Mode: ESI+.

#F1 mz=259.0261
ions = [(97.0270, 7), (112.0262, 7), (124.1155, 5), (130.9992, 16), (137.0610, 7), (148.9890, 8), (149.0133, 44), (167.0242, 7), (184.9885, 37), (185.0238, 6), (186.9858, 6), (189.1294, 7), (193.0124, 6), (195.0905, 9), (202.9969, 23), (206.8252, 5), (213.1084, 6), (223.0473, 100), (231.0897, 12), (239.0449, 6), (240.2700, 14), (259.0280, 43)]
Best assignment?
No annotation. Elutes at 6.5 min.

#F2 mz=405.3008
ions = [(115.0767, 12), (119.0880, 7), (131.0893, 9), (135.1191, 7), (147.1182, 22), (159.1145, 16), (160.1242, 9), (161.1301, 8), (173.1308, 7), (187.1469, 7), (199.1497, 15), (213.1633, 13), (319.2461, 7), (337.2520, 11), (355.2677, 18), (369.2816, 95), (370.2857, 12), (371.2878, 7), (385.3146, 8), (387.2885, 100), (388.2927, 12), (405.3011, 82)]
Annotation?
Ion C25H41O4+, likely [M+H]+ of C25H40O4; structure open. Elutes at 7.3 min.
Annotated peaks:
  405.3011 = precursor
  387.2885 = C25H39O3+ (loss of H2O)
  369.2816 = C25H37O2+ (loss of 2 H2O)
  337.2520 = C24H33O+ (loss of CH8O3)
  213.1633 = C16H21+ (loss of C9H20O4)
  199.1497 = C15H19+
  147.1182 = C11H15+
  115.0767 = C6H11O2+

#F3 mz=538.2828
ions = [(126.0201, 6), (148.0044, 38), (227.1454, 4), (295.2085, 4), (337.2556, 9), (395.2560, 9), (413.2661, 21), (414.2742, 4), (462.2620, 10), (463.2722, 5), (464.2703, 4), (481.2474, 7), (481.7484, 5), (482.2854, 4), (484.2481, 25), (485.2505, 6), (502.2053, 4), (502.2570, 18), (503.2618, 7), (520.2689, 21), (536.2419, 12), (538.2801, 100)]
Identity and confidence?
[M+Na]+ of C26H45NO7S. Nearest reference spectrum Taurocholic acid, CC(CCC(=O)NCCS(=O)(=O)O)C1CCC2C3C(O)CC4CC(O)CCC4(C)C3CC(O)C12C; the fit is partial, so an isomer is as likely. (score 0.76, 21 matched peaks). Elutes at 5.7 min.
Annotated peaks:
  538.2801 = precursor
  520.2689 = C26H43NNaO6S+ (loss of H2O)
  464.2703 = C22H42NO7S+ (loss of C4H3Na)
  414.2742 = C24H39NaO4+•
  413.2661 = C24H38NaO4+ (loss of C2H7NO3S)
  126.0201 = C5H4NO3+

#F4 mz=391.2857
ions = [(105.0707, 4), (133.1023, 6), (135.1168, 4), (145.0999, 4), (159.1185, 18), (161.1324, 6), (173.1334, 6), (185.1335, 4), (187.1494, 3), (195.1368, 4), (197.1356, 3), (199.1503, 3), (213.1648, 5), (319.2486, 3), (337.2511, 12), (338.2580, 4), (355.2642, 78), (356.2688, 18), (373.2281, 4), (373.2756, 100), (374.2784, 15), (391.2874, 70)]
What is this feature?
Composition C24H39O4+; not identified further. Class: Steroids and steroid derivatives. Elutes at 6.2 min.
Annotated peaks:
  391.2874 = precursor
  373.2756 = C24H37O3+ (loss of H2O)
  355.2642 = C24H35O2+ (loss of 2 H2O)
  337.2511 = C24H33O+ (loss of 3 H2O)
  213.1648 = C16H21+ (loss of C8H18O4)
  173.1334 = C13H17+
  161.1324 = C12H17+
  133.1023 = C10H13+
  105.0707 = C8H9+

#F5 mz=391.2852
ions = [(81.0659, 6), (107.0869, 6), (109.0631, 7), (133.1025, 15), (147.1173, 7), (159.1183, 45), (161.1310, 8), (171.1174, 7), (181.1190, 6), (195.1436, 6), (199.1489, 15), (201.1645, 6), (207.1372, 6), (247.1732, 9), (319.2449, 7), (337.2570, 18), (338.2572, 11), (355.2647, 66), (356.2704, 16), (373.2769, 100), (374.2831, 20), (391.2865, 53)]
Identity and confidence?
Composition C24H39O4+; not identified further. Elutes at 6.2 min.
Annotated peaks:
  391.2865 = precursor
  373.2769 = C24H37O3+ (loss of H2O)
  355.2647 = C24H35O2+ (loss of 2 H2O)
  319.2449 = C24H31+ (loss of H8O4)
  207.1372 = C13H19O2+ (loss of C11H20O2)
  201.1645 = C15H21+ (loss of C9H18O4)
  199.1489 = C15H19+ (loss of C9H20O4)
  171.1174 = C13H15+
  159.1183 = C12H15+
  147.1173 = C11H15+
  133.1025 = C10H13+
  107.0869 = C8H11+

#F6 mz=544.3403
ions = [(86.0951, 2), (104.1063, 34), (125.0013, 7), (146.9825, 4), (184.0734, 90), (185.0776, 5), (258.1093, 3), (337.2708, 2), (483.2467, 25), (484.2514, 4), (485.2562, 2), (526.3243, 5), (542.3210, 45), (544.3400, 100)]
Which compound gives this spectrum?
Lipid LPC 20:4 (C28H50NO7P, [M+H]+); chains and positions are not fixed. Elutes at 8.0 min.
Annotated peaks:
  544.3400 = precursor
  184.0734 = C5H15NO4P+
  125.0013 = C2H6O4P+
  104.1063 = C5H14NO+

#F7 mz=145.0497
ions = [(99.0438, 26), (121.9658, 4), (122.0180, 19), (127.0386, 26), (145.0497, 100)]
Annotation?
Composition C6H9O4+; not identified further. Elutes at 5.8 min.
Annotated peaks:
  145.0497 = precursor
  127.0386 = C6H7O3+ (loss of H2O)
  99.0438 = C5H7O2+ (loss of CH2O2)

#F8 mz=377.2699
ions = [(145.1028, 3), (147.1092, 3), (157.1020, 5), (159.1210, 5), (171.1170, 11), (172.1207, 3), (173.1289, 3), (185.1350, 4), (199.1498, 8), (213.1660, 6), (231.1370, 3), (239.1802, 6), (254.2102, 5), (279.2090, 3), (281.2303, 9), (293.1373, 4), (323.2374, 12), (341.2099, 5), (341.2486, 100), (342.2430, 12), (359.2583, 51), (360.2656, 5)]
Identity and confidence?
Composition C23H37O4+; not identified further. May be an in-source fragment. Elutes at 6.1 min.
Annotated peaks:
  359.2583 = C23H35O3+ (loss of H2O)
  341.2486 = C23H33O2+ (loss of 2 H2O)
  323.2374 = C23H31O+ (loss of 3 H2O)
  213.1660 = C16H21+ (loss of C7H16O4)
  199.1498 = C15H19+ (loss of C8H18O4)
  171.1170 = C13H15+
  157.1020 = C12H13+

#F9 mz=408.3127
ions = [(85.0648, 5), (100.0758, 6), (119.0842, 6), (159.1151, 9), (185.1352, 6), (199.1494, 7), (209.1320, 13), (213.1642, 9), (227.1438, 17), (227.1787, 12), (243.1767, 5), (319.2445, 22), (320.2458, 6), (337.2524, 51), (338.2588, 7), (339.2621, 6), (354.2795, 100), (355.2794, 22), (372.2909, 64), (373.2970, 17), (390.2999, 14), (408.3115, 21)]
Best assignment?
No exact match. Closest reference: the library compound, CC(CCC(=O)OCCN)C1CCC2C3C(O)CC4CC(O)CCC4(C)C3CC(O)C12C ([M+H]+ 452.3370), shifted by -44.0262 (-C2H4O). Formula C24H41NO4, [M+H]+. The formula is firmer than the structure. Elutes at 6.0 min.
Annotated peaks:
  408.3115 = precursor
  390.2999 = C24H40NO3+ (loss of H2O)
  372.2909 = C24H38NO2+ (loss of 2 H2O)
  337.2524 = C24H33O+ (loss of H9NO3)
  319.2445 = C24H31+ (loss of H11NO4)
  213.1642 = C16H21+ (loss of C8H21NO4)
  209.1320 = C16H17+ (loss of C8H25NO4)
  199.1494 = C15H19+
  100.0758 = C5H10NO+

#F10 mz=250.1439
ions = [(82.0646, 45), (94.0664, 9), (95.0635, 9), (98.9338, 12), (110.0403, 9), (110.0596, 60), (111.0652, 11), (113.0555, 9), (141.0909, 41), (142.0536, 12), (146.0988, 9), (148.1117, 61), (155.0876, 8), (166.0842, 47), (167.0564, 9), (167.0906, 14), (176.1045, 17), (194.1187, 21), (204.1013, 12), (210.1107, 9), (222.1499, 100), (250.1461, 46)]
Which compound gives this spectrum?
Composition C14H20NO3+; not identified further. Elutes at 5.8 min.
Annotated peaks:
  250.1461 = precursor
  222.1499 = C13H20NO2+ (loss of CO)
  204.1013 = C12H14NO2+ (loss of C2H6O)
  194.1187 = C11H16NO2+ (loss of C3H4O)
  148.1117 = C10H14N+ (loss of C4H6O3)
  141.0909 = C8H13O2+ (loss of C6H7NO)
  110.0596 = C6H8NO+ (loss of C8H12O2)
  94.0664 = C6H8N+ (loss of C8H12O3)
  82.0646 = C5H8N+ (loss of C9H12O3)

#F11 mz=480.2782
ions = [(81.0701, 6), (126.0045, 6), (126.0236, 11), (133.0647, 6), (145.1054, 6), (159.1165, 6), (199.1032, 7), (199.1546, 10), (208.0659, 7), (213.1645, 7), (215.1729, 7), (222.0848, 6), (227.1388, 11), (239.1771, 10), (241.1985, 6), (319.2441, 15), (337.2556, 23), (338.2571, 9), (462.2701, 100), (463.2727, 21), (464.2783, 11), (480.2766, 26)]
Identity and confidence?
Composition C26H42NO5S+; not identified further. Class: Steroids and steroid derivatives. May be an in-source fragment. Elutes at 5.7 min.
Annotated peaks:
  480.2766 = precursor
  462.2701 = C26H40NO4S+ (loss of H2O)
  241.1985 = C15H29S+
  213.1645 = C16H21+
  208.0659 = C7H14NO4S+
  159.1165 = C12H15+
  145.1054 = C8H17S+
  133.0647 = C9H9O+
  81.0701 = C6H9+

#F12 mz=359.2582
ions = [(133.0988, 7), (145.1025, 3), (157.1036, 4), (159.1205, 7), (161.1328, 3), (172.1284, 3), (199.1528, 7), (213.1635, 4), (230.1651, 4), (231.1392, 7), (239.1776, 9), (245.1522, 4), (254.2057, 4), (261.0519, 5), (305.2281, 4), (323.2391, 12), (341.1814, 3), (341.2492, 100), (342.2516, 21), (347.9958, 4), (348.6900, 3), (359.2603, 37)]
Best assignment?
Composition C23H35O3+; not identified further. May be an in-source fragment. Elutes at 6.1 min.
Annotated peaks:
  359.2603 = precursor
  341.2492 = C23H33O2+ (loss of H2O)
  323.2391 = C23H31O+ (loss of 2 H2O)
  231.1392 = C15H19O2+ (loss of C8H16O)
  213.1635 = C16H21+ (loss of C7H14O3)

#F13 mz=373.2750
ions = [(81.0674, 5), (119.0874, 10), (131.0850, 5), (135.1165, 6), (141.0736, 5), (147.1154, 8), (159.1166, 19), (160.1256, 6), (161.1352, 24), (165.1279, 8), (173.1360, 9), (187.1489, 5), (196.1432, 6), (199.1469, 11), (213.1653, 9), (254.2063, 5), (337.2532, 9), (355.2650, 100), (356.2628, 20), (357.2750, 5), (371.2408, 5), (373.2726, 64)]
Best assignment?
Composition C24H37O3+; not identified further. Class: Steroids and steroid derivatives. Elutes at 6.2 min.
Annotated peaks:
  373.2726 = precursor
  355.2650 = C24H35O2+ (loss of H2O)
  337.2532 = C24H33O+ (loss of 2 H2O)
  213.1653 = C16H21+ (loss of C8H16O3)
  187.1489 = C14H19+ (loss of C10H18O3)
  165.1279 = C11H17O+
  159.1166 = C12H15+
  135.1165 = C10H15+
  131.0850 = C10H11+

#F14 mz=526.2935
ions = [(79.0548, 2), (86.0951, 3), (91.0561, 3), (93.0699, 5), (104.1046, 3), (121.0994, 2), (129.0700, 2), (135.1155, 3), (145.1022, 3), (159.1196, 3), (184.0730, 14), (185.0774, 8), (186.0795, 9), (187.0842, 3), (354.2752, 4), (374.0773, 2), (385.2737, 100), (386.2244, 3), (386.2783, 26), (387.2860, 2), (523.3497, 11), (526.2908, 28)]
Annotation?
Composition C27H45NO7P+; not identified further. Class: Glycerophospholipids. Elutes at 7.8 min.
Annotated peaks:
  526.2908 = precursor
  385.2737 = C25H37O3+ (loss of C2H8NO4P)
  184.0730 = C5H15NO4P+
  93.0699 = C7H9+

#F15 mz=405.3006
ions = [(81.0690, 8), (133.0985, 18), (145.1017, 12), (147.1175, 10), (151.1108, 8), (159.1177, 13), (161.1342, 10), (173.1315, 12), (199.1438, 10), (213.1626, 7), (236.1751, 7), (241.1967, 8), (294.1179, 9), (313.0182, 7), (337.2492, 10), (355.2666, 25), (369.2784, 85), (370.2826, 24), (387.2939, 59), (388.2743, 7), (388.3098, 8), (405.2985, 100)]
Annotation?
Composition C25H41O4+; not identified further. Class: Steroids and steroid derivatives. Elutes at 7.3 min.
Possible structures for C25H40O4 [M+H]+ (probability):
  15% COC(=O)CCC(C)C1CCC2C3CCC4CC(=O)CCC4(C)C3CC(O)C12C
  6% COC(=O)CCC(C)C1CCC2C3CCC4CC(O)CCC4(C)C3C3OC3C12C
  6% COC(=O)CCC(C)C1CCC2C3C(=O)CC4CC(O)CCC4(C)C3CCC12C
  5% 7b-Hydroxy-3-oxo-5b-cholan-24-oate, COC(=O)CCC(C)C1CCC2C3C(O)CC4CC(=O)CCC4(C)C3CCC12C
  68% not listed
Annotated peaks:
  405.2985 = precursor
  369.2784 = C25H37O2+ (loss of 2 H2O)
  355.2666 = C24H35O2+ (loss of CH6O2)
  241.1967 = C18H25+ (loss of C7H16O4)
  213.1626 = C16H21+ (loss of C9H20O4)
  173.1315 = C13H17+
  159.1177 = C12H15+
  151.1108 = C10H15O+
  147.1175 = C11H15+
  145.1017 = C11H13+
  81.0690 = C6H9+

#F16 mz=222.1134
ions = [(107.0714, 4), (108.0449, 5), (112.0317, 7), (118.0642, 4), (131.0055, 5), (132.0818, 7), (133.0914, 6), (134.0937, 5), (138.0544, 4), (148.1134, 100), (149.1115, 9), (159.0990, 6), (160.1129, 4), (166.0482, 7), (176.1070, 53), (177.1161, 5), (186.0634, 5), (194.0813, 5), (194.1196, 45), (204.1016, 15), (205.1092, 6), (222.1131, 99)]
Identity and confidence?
Ion C12H16NO3+, likely [M+H]+ of C12H15NO3; structure open. Elutes at 5.7 min.
Annotated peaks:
  222.1131 = precursor
  204.1016 = C12H14NO2+ (loss of H2O)
  194.0813 = C10H12NO3+ (loss of C2H4)
  176.1070 = C11H14NO+ (loss of CH2O2)
  160.1129 = C11H14N+ (loss of CH2O3)
  148.1134 = C10H14N+ (loss of C2H2O3)
  132.0818 = C9H10N+ (loss of C3H6O3)
  108.0449 = C6H6NO+ (loss of C6H10O2)

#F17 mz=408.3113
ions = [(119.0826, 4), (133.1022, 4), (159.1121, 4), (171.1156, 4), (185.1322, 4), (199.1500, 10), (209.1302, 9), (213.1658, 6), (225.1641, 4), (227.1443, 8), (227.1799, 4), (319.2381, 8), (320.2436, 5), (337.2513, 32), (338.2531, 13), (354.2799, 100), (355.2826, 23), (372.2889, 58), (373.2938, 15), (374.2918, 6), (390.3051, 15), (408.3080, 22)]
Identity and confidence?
Ion C24H42NO4+, likely [M+H]+ of C24H41NO4; structure open. Class: Steroids and steroid derivatives. Elutes at 6.0 min.
Possible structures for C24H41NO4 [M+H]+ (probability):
  49% CC(CCC(N)=O)C1CCC2C3C(O)CC4CC(O)CCC4(C)C3CC(O)C12C
  6% CC(CCC(=O)O)C1CCC2C3C(O)CC4CC(N)CCC4(C)C3CC(O)C12C
  3% CC(CCC(N)=O)C1CCC2C3C(O)C(O)C4CC(O)CCC4(C)C3CCC12C (in silico)
  42% not listed
Annotated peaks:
  408.3080 = precursor
  372.2889 = C24H38NO2+ (loss of 2 H2O)
  354.2799 = C24H36NO+ (loss of 3 H2O)
  337.2513 = C24H33O+ (loss of H9NO3)
  213.1658 = C16H21+ (loss of C8H21NO4)
  199.1500 = C15H19+

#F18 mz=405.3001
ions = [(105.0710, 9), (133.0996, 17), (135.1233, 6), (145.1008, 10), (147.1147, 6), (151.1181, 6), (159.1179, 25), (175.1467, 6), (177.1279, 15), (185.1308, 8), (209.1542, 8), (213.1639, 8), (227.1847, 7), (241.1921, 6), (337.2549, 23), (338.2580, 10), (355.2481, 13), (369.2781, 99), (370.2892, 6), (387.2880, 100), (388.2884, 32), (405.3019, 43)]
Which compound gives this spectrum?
Ion C25H41O4+, likely [M+H]+ of C25H40O4; structure open. Elutes at 7.3 min.
Annotated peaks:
  405.3019 = precursor
  387.2880 = C25H39O3+ (loss of H2O)
  369.2781 = C25H37O2+ (loss of 2 H2O)
  337.2549 = C24H33O+ (loss of CH8O3)
  213.1639 = C16H21+ (loss of C9H20O4)
  209.1542 = C13H21O2+ (loss of C12H20O2)
  177.1279 = C12H17O+
  159.1179 = C12H15+
  145.1008 = C11H13+
  105.0710 = C8H9+

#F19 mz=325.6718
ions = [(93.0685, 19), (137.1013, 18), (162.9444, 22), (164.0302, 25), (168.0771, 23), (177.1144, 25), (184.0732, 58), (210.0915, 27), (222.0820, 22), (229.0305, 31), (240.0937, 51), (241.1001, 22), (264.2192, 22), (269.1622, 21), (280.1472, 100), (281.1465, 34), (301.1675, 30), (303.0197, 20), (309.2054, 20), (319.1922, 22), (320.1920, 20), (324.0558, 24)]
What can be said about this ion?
No confident match or formula. Elutes at 7.9 min.

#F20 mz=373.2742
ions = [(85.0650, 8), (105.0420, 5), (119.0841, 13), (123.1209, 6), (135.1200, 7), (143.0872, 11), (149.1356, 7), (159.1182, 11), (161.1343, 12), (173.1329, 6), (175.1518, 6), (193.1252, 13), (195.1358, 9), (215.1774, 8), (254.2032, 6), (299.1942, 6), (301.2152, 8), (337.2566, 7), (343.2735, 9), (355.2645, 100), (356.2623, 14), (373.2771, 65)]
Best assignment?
Composition C24H37O3+; not identified further. Class: Steroids and steroid derivatives. Elutes at 6.2 min.
Annotated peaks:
  373.2771 = precursor
  355.2645 = C24H35O2+ (loss of H2O)
  301.2152 = C20H29O2+ (loss of C4H8O)
  173.1329 = C13H17+
  159.1182 = C12H15+
  85.0650 = C5H9O+

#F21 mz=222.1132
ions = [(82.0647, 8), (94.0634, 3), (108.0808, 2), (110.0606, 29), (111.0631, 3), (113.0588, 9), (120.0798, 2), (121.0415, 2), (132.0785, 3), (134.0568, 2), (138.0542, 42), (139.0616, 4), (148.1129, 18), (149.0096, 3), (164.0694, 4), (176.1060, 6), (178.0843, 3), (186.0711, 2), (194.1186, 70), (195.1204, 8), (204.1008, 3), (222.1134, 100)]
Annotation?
Composition C12H16NO3+; not identified further. Elutes at 5.9 min.
Annotated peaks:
  222.1134 = precursor
  204.1008 = C12H14NO2+ (loss of H2O)
  194.1186 = C11H16NO2+ (loss of CO)
  148.1129 = C10H14N+ (loss of C2H2O3)
  138.0542 = C7H8NO2+ (loss of C5H8O)
  113.0588 = C6H9O2+ (loss of C6H7NO)
  110.0606 = C6H8NO+ (loss of C6H8O2)
  82.0647 = C5H8N+ (loss of C7H8O3)

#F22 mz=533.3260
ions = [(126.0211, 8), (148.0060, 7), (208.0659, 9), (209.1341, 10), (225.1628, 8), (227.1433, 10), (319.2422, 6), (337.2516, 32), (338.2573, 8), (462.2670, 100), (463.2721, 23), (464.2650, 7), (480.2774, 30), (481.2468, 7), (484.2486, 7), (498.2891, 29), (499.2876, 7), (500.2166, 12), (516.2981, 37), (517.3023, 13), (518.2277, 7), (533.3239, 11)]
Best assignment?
Formula C26H45NO7S, ion [M+NH4]+. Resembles Taurocholic acid (CC(CCC(=O)NCCS(=O)(=O)O)C1CCC2C3C(O)CC4CC(O)CCC4(C)C3CC(O)C12C) but not peak for peak; possibly an isomer. Class: Lipids and lipid-like molecules / Steroids and steroid derivatives. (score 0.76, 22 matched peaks). Elutes at 5.6 min.
Annotated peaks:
  533.3239 = precursor
  516.2981 = C26H46NO7S+ (loss of NH3)
  498.2891 = C26H44NO6S+ (loss of H2O + NH3)
  480.2774 = C26H42NO5S+ (loss of 2 H2O + NH3)
  462.2670 = C26H40NO4S+ (loss of H9NO3)
  227.1433 = C16H19O+
  225.1628 = C17H21+
  209.1341 = C16H17+
  208.0659 = C7H14NO4S+

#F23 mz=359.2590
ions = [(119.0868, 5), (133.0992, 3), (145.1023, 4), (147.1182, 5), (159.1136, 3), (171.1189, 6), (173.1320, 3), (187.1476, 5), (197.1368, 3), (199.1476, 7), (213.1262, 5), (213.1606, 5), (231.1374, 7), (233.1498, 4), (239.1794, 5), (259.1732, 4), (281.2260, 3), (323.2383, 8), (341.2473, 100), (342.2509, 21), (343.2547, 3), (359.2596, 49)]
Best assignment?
Composition C23H35O3+; not identified further. Class: Steroids and steroid derivatives. May be an in-source fragment. Elutes at 6.1 min.
Annotated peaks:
  359.2596 = precursor
  341.2473 = C23H33O2+ (loss of H2O)
  323.2383 = C23H31O+ (loss of 2 H2O)
  239.1794 = C18H23+ (loss of C5H12O3)
  231.1374 = C15H19O2+ (loss of C8H16O)
  213.1262 = C15H17O+ (loss of C8H18O2)
  199.1476 = C15H19+ (loss of C8H16O3)
  187.1476 = C14H19+ (loss of C9H16O3)
  147.1182 = C11H15+
  145.1023 = C11H13+
  119.0868 = C9H11+

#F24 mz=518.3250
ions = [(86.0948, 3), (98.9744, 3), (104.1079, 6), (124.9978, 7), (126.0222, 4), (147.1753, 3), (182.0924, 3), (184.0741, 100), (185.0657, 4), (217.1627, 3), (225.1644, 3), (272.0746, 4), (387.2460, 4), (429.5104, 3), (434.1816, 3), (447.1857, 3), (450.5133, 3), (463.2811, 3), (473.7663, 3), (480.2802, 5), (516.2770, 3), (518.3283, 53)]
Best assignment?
Level 3: LPC 18:3 | C26H48NO7P | [M+H]+. Elutes at 7.5 min.
Annotated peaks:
  518.3283 = precursor
  184.0741 = C5H15NO4P+
  104.1079 = C5H14NO+

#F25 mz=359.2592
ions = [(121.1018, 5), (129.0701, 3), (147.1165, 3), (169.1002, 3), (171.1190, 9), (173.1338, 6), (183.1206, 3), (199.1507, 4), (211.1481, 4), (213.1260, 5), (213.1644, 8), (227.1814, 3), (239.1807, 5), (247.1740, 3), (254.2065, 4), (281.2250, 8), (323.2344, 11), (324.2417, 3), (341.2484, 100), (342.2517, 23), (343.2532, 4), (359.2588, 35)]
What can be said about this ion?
Composition C23H35O3+; not identified further. Class: Steroids and steroid derivatives. May be an in-source fragment. Elutes at 6.1 min.
Annotated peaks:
  359.2588 = precursor
  341.2484 = C23H33O2+ (loss of H2O)
  281.2250 = C21H29+ (loss of C2H6O3)
  239.1807 = C18H23+ (loss of C5H12O3)
  213.1644 = C16H21+ (loss of C7H14O3)
  173.1338 = C13H17+ (loss of C10H18O3)
  121.1018 = C9H13+

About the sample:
Organism or sample type: Mus musculus
Acquired on: maXis
Study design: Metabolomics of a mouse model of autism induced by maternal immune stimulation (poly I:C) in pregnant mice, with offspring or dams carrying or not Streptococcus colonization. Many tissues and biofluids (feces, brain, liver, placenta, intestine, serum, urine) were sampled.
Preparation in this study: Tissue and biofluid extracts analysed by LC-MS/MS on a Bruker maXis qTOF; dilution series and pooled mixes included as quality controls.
Sample: treatment: saline, Streptococcus; material: liver
Dataset: CalTech murine model autism study 2nd set
